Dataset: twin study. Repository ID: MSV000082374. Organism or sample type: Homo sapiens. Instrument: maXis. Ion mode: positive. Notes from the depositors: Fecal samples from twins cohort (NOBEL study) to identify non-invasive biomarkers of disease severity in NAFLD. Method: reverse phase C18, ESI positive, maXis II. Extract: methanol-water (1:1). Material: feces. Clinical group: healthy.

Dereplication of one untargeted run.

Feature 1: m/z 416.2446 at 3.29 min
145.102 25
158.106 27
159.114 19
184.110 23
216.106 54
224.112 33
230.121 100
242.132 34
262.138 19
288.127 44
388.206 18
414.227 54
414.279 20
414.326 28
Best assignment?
Unknown.

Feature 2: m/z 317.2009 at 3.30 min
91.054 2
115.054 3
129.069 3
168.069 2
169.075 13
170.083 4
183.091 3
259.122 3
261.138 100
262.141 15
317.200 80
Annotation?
Fragment formulas: 261.138 C18H17N2+, 169.075 C11H9N2+. Ion formula C22H25N2+; adduct and structure open.

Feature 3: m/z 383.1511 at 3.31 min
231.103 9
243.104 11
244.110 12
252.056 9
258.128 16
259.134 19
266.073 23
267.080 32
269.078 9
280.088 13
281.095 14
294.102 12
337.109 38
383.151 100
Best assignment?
Fragment formulas: 337.109 C20H18ClN2O+, 294.102 C19H17ClN+, 280.088 C18H15ClN+, 266.073 C17H13ClN+, 258.128 C19H16N+, 252.056 C16H11ClN+. Ion C22H24ClN2O2+, likely [M+H]+ of C22H23ClN2O2; structure open. Class: Benzazepines.
